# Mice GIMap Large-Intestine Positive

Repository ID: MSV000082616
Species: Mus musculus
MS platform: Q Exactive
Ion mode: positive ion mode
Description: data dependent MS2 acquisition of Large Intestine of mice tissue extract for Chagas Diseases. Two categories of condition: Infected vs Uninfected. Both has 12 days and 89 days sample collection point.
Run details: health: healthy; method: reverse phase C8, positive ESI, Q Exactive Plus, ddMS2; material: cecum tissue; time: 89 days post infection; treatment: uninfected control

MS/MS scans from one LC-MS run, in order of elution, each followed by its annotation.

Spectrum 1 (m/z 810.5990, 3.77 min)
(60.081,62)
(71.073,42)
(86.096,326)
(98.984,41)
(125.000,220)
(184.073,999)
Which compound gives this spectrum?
Fragments are those of a phosphatidylcholine. Mass fits PC 38:4, C46H84NO8P, as [M+H]+.
Assigned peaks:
- m/z 60.081 C3H10N+
- m/z 86.096 C5H12N+
- m/z 98.984 H4O4P+
- m/z 125.000 C2H6O4P+
- m/z 184.073 C5H15NO4P+

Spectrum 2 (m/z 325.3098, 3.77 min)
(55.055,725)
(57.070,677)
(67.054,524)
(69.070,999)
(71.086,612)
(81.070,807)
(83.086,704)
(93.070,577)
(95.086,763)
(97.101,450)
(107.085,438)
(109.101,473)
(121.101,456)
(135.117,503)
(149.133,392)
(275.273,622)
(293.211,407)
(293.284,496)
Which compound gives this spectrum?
Composition C21H41O2+; not identified further. Likely class: Fatty Acyls.
Assigned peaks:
- m/z 55.055 C4H7+
- m/z 57.070 C4H9+
- m/z 67.054 C5H7+
- m/z 69.070 C5H9+
- m/z 71.086 C5H11+
- m/z 81.070 C6H9+
- m/z 83.086 C6H11+
- m/z 93.070 C7H9+
- m/z 95.086 C7H11+
- m/z 97.101 C7H13+
- m/z 107.085 C8H11+
- m/z 109.101 C8H13+
- m/z 121.101 C9H13+
- m/z 135.117 C10H15+
- m/z 149.133 C11H17+
- m/z 275.273 C20H35+
- m/z 293.284 C20H37O+

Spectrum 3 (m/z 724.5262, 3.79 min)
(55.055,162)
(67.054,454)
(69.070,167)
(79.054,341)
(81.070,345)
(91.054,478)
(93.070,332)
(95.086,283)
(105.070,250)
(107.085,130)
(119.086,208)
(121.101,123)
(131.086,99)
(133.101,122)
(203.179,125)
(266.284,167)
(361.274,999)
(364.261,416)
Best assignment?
Composition C41H75NO7P+; not identified further.
Assigned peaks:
- m/z 55.055 C4H7+
- m/z 67.054 C5H7+
- m/z 69.070 C5H9+
- m/z 79.054 C6H7+
- m/z 81.070 C6H9+
- m/z 91.054 C7H7+
- m/z 93.070 C7H9+
- m/z 95.086 C7H11+
- m/z 105.070 C8H9+
- m/z 107.085 C8H11+
- m/z 119.086 C9H11+
- m/z 121.101 C9H13+
- m/z 131.086 C10H11+
- m/z 133.101 C10H13+
- m/z 203.179 C15H23+
- m/z 266.284 C18H36N+
- m/z 361.274 C23H37O3+
- m/z 364.261 C18H39NO4P+

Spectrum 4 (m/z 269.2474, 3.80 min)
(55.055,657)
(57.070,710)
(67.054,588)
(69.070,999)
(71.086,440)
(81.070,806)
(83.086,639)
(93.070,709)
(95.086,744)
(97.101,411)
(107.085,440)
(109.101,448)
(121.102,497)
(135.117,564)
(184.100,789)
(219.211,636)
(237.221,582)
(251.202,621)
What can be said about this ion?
Composition C17H33O2+; not identified further. Likely class: Fatty Acyls.
Assigned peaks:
- m/z 55.055 C4H7+
- m/z 57.070 C4H9+
- m/z 67.054 C5H7+
- m/z 69.070 C5H9+
- m/z 71.086 C5H11+
- m/z 81.070 C6H9+
- m/z 83.086 C6H11+
- m/z 93.070 C7H9+
- m/z 95.086 C7H11+
- m/z 97.101 C7H13+
- m/z 107.085 C8H11+
- m/z 109.101 C8H13+
- m/z 121.102 C9H13+
- m/z 135.117 C10H15+
- m/z 219.211 C16H27+
- m/z 237.221 C16H29O+

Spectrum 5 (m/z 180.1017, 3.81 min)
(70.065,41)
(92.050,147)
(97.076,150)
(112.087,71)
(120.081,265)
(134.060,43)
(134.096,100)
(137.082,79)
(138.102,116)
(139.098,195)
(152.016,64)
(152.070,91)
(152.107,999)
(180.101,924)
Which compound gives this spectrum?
Composition C10H14NO2+; not identified further. May be an in-source fragment.
Assigned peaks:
- m/z 70.065 C4H8N+
- m/z 92.050 C6H6N+
- m/z 120.081 C8H10N+
- m/z 134.060 C8H8NO+
- m/z 134.096 C9H12N+
- m/z 152.070 C8H10NO2+
- m/z 152.107 C9H14NO+
- m/z 180.101 C10H14NO2+ precursor

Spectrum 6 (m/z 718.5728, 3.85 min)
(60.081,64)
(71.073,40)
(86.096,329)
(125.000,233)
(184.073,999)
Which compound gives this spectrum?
ether phosphatidylcholine; PC O-32:1; C40H80NO7P; [M+H]+.
Assigned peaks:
- m/z 60.081 C3H10N+
- m/z 86.096 C5H12N+
- m/z 125.000 C2H6O4P+
- m/z 184.073 C5H15NO4P+

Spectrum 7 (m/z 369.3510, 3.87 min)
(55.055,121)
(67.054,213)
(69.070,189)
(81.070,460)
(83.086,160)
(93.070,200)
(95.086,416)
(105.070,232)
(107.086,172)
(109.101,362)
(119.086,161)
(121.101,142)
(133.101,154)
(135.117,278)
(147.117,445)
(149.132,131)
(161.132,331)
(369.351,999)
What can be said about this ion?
Composition C27H45+; not identified further. Likely class: Steroids and steroid derivatives.
Assigned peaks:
- m/z 55.055 C4H7+
- m/z 67.054 C5H7+
- m/z 69.070 C5H9+
- m/z 81.070 C6H9+
- m/z 83.086 C6H11+
- m/z 93.070 C7H9+
- m/z 95.086 C7H11+
- m/z 105.070 C8H9+
- m/z 107.086 C8H11+
- m/z 109.101 C8H13+
- m/z 119.086 C9H11+
- m/z 121.101 C9H13+
- m/z 133.101 C10H13+
- m/z 135.117 C10H15+
- m/z 147.117 C11H15+
- m/z 149.132 C11H17+
- m/z 161.132 C12H17+
- m/z 369.351 C27H45+ precursor

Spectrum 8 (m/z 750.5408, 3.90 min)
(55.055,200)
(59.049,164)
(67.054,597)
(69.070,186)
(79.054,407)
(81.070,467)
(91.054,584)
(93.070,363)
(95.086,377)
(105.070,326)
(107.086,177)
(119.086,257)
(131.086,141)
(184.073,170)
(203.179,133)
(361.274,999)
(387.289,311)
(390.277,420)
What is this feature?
Composition C43H77NO7P+; not identified further. Likely class: Glycerophospholipids.
Assigned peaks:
- m/z 55.055 C4H7+
- m/z 59.049 C3H7O+
- m/z 67.054 C5H7+
- m/z 69.070 C5H9+
- m/z 79.054 C6H7+
- m/z 81.070 C6H9+
- m/z 91.054 C7H7+
- m/z 93.070 C7H9+
- m/z 95.086 C7H11+
- m/z 105.070 C8H9+
- m/z 107.086 C8H11+
- m/z 119.086 C9H11+
- m/z 131.086 C10H11+
- m/z 184.073 C5H15NO4P+
- m/z 203.179 C15H23+
- m/z 361.274 C23H37O3+
- m/z 387.289 C25H39O3+
- m/z 390.277 C20H41NO4P+
